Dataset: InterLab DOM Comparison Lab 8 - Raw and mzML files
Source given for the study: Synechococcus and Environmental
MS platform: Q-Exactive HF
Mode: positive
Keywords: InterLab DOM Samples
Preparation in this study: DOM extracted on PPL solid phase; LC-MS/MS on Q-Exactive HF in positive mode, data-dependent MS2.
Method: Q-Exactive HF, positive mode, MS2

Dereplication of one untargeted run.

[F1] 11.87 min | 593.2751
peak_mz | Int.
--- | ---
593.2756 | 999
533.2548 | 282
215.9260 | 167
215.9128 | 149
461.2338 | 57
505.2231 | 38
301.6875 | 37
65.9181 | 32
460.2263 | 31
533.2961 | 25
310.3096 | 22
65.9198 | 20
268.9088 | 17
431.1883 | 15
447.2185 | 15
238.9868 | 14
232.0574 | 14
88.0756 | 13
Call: Composition C35H37N4O5+; not identified further. This ion alone may not settle the call. Confidence 0.95.

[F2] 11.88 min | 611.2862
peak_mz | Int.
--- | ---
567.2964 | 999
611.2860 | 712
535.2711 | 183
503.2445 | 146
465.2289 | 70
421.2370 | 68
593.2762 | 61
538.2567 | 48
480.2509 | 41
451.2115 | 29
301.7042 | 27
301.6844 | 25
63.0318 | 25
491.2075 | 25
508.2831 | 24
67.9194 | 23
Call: C35H39N4O6+; most likely C35H38N4O6 as [M+H]+. No structure assigned. Confidence 0.97.
Possible structures for C35H38N4O6 [M+H]+ (probability): CCC1c2cc3[nH]c4c(c3C)C(=O)C(C(=O)O)c4c3nc(cc4[nH]c(cc(n2)C1C)c(C(C)=O)c4C)C(C)C3CCC(=O)OC, p=0.19; CCC1c2cc3[nH]c4c(c3C)C(=O)C(C(=O)OC)c4c3nc(cc4[nH]c(cc(n2)C1C)c(C(C)=O)c4C)C(C)C3CCC(=O)O, p=0.04; something else, p=0.77

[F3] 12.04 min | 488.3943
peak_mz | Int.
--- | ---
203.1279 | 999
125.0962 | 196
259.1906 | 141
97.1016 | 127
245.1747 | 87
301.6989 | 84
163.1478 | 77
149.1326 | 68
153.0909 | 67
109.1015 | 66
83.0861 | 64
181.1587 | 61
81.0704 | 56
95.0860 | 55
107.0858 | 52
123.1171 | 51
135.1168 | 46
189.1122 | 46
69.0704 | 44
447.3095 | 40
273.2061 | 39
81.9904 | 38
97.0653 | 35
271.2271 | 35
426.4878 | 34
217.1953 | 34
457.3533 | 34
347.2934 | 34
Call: C27H54NO6+; most likely C27H50O6 as [M+NH4]+. No structure assigned. Confidence 0.95.

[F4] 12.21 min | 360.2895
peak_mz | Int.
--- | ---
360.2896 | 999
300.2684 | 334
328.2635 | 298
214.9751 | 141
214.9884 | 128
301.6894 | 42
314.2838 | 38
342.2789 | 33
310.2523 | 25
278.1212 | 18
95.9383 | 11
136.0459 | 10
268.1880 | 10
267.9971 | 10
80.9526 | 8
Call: Composition C23H38NO2+; not identified further. Confidence 0.99.

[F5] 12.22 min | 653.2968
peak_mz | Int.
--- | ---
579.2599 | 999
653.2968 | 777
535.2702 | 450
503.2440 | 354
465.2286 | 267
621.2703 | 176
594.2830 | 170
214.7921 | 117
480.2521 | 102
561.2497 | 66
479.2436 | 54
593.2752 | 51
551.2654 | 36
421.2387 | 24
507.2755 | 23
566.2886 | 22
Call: C37H41N4O7+; most likely C37H40N4O7 as [M+H]+. No structure assigned. Confidence 0.96.
Possible structures for C37H40N4O7 [M+H]+ (probability): C=Cc1c(C)c2cc3nc(c4c5nc(cc6[nH]c(cc1[nH]2)c(C)c6CC)C(C)=C5C(=O)OC4(OC)C(=O)OC)C(CCC(=O)OC)C3C, p=0.30; C=Cc1c2[nH]c(c1C)C=C1N=C(C(=C(O)C(=O)OC)C3=NC(=CC4=NC(=C2)C(C)=C4CC)C(C)=C3C(=O)OC)C(CCC(=O)OC)C1C, p=0.24; CCC1=C(C=O)c2cc3[nH]c(cc4nc(c5c6[nH]c(cc1n2)c(C)c6C(=O)C5(OC)C(=O)OC)C(CCC(=O)OC)C4C)c(C)c3CC (in silico), p=0.03; something else, p=0.43

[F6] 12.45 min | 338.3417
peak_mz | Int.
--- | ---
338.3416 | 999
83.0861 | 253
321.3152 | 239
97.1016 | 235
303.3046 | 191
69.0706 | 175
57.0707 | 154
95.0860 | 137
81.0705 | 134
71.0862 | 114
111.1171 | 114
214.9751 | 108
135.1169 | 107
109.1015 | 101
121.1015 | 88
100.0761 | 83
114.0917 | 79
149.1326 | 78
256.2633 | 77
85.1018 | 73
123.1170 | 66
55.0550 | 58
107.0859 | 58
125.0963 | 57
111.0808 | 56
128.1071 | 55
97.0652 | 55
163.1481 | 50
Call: C22H44NO+; most likely C22H43NO as [M+H]+. No structure assigned. Confidence 0.97.

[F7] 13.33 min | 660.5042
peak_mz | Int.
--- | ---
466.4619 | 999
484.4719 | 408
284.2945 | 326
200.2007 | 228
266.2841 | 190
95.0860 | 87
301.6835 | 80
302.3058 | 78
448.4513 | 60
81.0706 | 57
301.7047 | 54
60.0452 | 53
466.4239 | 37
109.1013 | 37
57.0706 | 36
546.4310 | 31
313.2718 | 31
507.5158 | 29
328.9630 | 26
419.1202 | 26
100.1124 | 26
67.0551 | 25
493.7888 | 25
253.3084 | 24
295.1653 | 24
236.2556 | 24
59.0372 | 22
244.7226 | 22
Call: C36H70NO9+; most likely C36H69NO9 as [M+H]+. No structure assigned. Confidence 0.97.
Possible structures for C36H69NO9 [M+H]+ (probability): CCCCCCCCCCCCCCCC(O)C(COC1OC(C(=O)O)C(O)C(O)C1O)NC(=O)CCCCCCCCCCC (in silico), p=0.20; something else, p=0.80

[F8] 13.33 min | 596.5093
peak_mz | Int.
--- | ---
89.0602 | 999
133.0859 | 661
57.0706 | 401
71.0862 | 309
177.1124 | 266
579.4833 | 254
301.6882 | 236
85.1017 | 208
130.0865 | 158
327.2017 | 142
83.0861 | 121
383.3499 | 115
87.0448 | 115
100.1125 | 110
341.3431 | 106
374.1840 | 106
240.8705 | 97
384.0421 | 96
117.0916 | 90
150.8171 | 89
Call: C32H70NO8+; most likely C32H66O8 as [M+NH4]+. No structure assigned. Confidence 0.95.
Possible structures for C32H66O8 [M+NH4]+ (probability): CCCCCCCCCCCCCCCCCCOCCOCCOCCOCCOCCOCCOCCO, p=0.51; something else, p=0.49

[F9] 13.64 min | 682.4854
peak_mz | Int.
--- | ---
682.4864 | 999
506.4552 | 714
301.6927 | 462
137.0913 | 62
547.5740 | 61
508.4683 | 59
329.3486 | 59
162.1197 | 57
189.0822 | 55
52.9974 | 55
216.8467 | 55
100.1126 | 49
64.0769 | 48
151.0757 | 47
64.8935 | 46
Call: C36H69NNaO9+; most likely C36H69NO9 as [M+Na]+. No structure assigned. This ion alone may not settle the call. Confidence 0.92.

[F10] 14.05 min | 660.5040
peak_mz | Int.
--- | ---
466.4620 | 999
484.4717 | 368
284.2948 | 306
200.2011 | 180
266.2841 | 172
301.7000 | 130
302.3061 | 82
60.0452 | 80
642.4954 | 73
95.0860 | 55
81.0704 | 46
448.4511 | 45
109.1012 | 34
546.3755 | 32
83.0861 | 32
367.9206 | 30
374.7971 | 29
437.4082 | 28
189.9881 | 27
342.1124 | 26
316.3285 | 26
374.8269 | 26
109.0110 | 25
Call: C36H70NO9+; most likely C36H69NO9 as [M+H]+. No structure assigned. Confidence 0.98.
Possible structures for C36H69NO9 [M+H]+ (probability): CCCCCCCCCCCCCCCC(O)C(COC1OC(C(=O)O)C(O)C(O)C1O)NC(=O)CCCCCCCCCCC (in silico), p=0.20; something else, p=0.80

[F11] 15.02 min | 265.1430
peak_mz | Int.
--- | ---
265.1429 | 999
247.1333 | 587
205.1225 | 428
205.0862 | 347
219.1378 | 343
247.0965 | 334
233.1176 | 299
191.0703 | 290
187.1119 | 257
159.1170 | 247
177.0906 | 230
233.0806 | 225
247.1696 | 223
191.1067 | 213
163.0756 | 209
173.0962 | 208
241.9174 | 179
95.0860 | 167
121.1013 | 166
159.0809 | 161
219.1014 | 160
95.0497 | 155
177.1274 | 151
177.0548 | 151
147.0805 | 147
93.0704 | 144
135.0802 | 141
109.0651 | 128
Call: Composition C15H21O4+; not identified further. Confidence 0.99.
